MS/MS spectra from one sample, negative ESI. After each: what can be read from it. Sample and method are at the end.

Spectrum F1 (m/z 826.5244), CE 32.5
283.2641 (100) [C18H35O2-], 152.9948 (56) [C3H6O5P-], 419.2552 (35) [C21H40O6P-], 78.9575 (25), 297.8914 (24), 280.8383 (23), 171.2191 (22), 182.0790 (21), 107.0739 (19) [C7H9N-•], 116.0427 (19), 58.9923 (16)
Annotation: [M-H]- of PS 38:4;O, C44H78NO11P. (p = 0.93). Retention time: 176 s.

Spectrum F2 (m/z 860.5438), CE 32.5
333.2799 (100), 152.9946 (66) [C3H6O5P-], 78.9574 (37), 303.2334 (21), 469.2714 (19), 92.1025 (18), 295.2274 (17) [C18H31O3-], 487.2839 (10) [C28H42NO4P-•], 283.2630 (8) [C18H35O2-], 96.9679 (7), 815.6372 (7), 395.4408 (6), 208.9141 (5), 261.7120 (5), 208.8674 (5), 469.1988 (5), 208.8915 (4)
Annotation: Likely formula C48H80NO10P ([M-H]-, ion C48H79NO10P-). Class: Glycerophospholipids. (p = 0.96). Retention time: 191 s.

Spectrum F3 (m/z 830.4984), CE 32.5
303.2326 (100) [C20H31O2-], 293.2124 (87), 152.9946 (86) [C3H6O5P-], 255.2322 (50) [C16H31O2-], 78.9575 (46), 439.2240 (24) [C23H36O6P-], 457.2370 (15) [C26H36NO4P-•], 259.2441 (15), 59.0125 (14), 96.9679 (10), 793.9121 (8), 743.4643 (8) [C43H68O8P- (loss of C3H5NO2)], 307.2277 (7) [C19H31O3-], 576.9390 (7), 636.3846 (6) [C31H59NO10P-], 367.2585 (6)
Annotation: Likely formula C46H74NO10P ([M-H]-, ion C46H73NO10P-). (p = 0.93). Retention time: 183 s.

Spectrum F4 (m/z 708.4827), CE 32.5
143.1066 (100) [C8H15O2-], 283.2643 (43), 59.0123 (14), 92.1012 (11), 634.4439 (4) [C33H65NO8P- (loss of C3H6O2)]
Annotation: Head-group and chain ions give phosphatidylcholine: PC 8:0_18:0, C34H68NO8P, [M+CH3COO]-. Retention time: 183 s.

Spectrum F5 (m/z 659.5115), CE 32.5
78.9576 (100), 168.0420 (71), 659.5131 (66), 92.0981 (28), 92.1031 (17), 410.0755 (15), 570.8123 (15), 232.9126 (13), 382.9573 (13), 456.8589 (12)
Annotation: Not annotated. Retention time: 190 s.

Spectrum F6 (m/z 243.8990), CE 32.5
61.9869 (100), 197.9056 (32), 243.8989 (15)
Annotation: No confident match or formula. Retention time: 176 s.

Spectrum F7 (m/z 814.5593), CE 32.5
277.2166 (100) [C18H29O2-], 281.2488 (58), 255.2340 (58), 279.2328 (49) [C18H31O2-], 59.0123 (24), 78.9575 (24), 152.9948 (24) [C3H6O5P-], 283.2636 (23) [C18H35O2-], 251.2020 (23), 92.1033 (22), 305.2485 (15), 740.5246 (15), 285.2711 (15), 253.2179 (13), 763.3132 (12), 171.8537 (10), 131.9075 (10), 139.9515 (9), 182.1720 (9), 78.8859 (8)
Annotation: [M+CH3COO]- of PC 34:3, C42H78NO8P (rule-based lipid annotation). Retention time: 198 s.

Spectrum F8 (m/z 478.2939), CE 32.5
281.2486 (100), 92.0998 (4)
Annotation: [M-H]- of LPE 18:1, C23H46NO7P (rule-based lipid annotation). Retention time: 145 s.

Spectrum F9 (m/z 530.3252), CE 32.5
333.2803 (100), 92.0988 (8), 92.1037 (5), 194.0396 (5), 214.0476 (5) [C5H13NO6P-], 131.9807 (5), 100.8869 (4)
Annotation: Fragments are those of a lysophosphatidylethanolamine. Mass fits LPE 22:3, C27H50NO7P, as [M-H]-. Retention time: 156 s.

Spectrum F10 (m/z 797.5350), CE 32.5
281.2483 (100) [C18H33O2-], 305.2484 (58) [C20H33O2-], 269.2504 (29), 152.9948 (28) [C3H6O5P-], 92.1004 (25), 279.2315 (21) [C18H31O2-], 78.9573 (16), 654.4505 (16), 200.8659 (14), 758.5557 (14), 184.0029 (14), 71.0043 (12)
Annotation: Lipid: PG 18:1_20:3 (C44H79O10P, [M-H]-). Retention time: 189 s.

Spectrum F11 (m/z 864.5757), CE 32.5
303.2327 (100) [C20H31O2-], 279.2328 (87), 92.1004 (13), 168.0417 (11) [C4H11NO4P-], 78.9574 (8), 504.3104 (7), 301.2206 (6), 224.0685 (6) [C7H15NO5P-], 259.2431 (5), 281.2482 (4) [C18H33O2-]
Annotation: Likely formula C46H80NO8P ([M+CH3COO]-, ion C48H83NO10P-). Class: Glycerophospholipids. (p = 0.97). Retention time: 196 s.

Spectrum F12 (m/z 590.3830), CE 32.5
267.2329 (100), 143.1066 (34) [C8H15O2-], 283.2647 (9), 152.9217 (9), 140.0103 (8) [C2H7NO4P-], 104.8624 (7), 80.0630 (6)
Annotation: [M-H]- of PE 8:0_17:1, C30H58NO8P (rule-based lipid annotation). Retention time: 174 s.

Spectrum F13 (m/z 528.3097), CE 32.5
331.2646 (100), 92.1014 (7), 140.0109 (4) [C2H7NO4P-], 59.0124 (4), 78.9575 (4)
Annotation: Level 3: LPE 22:4 | C27H48NO7P | [M-H]-. Retention time: 147 s.

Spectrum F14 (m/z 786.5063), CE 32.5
303.2329 (100), 140.0105 (11) [C2H7NO4P-], 78.9576 (11), 259.2437 (10), 92.1002 (8), 279.2328 (8) [C18H31O2-], 283.2642 (6), 196.0371 (6) [C5H11NO5P-], 59.0123 (5)
Annotation: Fragments are those of a phosphatidylethanolamine. Mass fits PE 20:4_20:4, C45H74NO8P, as [M-H]-. Retention time: 197 s.

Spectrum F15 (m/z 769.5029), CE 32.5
279.2325 (100) [C18H31O2-], 152.9948 (11) [C3H6O5P-], 92.1018 (9), 766.0008 (6), 411.4548 (6) [C28H59O-], 463.3345 (5)
Annotation: Lipid: PG 18:2_18:2 (C42H75O10P, [M-H]-). Retention time: 185 s.

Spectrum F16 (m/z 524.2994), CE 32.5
152.9947 (100) [C3H6O5P-], 78.9575 (25), 437.2664 (17) [C21H42O7P- (loss of C3H5NO2)]
Annotation: C24H48NO9P, seen as [M-H]-: LPS 18:0. Branching and the place of the chain on the backbone are not determined. Retention time: 144 s.

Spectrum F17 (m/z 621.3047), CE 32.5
92.0983 (100), 152.9948 (98) [C3H6O5P-], 305.2478 (89) [C20H33O2-], 241.0116 (75) [C6H10O8P-], 346.1069 (60), 621.3037 (59) [precursor], 92.1033 (56), 193.9261 (42), 182.2255 (39), 62.9189 (34)
Annotation: Lipid: LPI 20:3 (C29H51O12P, [M-H]-). Retention time: 134 s.

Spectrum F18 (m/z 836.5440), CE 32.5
152.9949 (100) [C3H6O5P-], 309.2801 (86), 283.2638 (71) [C18H35O2-], 78.9574 (55), 303.2319 (25) [C20H31O2-], 92.1005 (22), 445.2711 (18) [C23H42O6P-], 419.2556 (15) [C21H40O6P-], 329.2487 (15), 463.2850 (13) [C26H42NO4P-•], 96.9682 (9) [H2O4P-], 437.2679 (8) [C28H37O4-], 749.5167 (6), 525.1098 (6), 449.7370 (6), 69.9554 (5), 93.1059 (4), 64.0577 (4)
Annotation: Likely formula C46H80NO10P ([M-H]-, ion C46H79NO10P-). Class: Glycerophospholipids. (p = 0.92). Retention time: 194 s.

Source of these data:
Organism or sample type: Homo sapiens
MS platform: Thermo Q Exactive Orbitrap
Material: cultured CD34+-derived reticulocytes
Extract: MeOH:MeCN:H2O (5:3:2)
Method: lipidomics, negative mode
Project: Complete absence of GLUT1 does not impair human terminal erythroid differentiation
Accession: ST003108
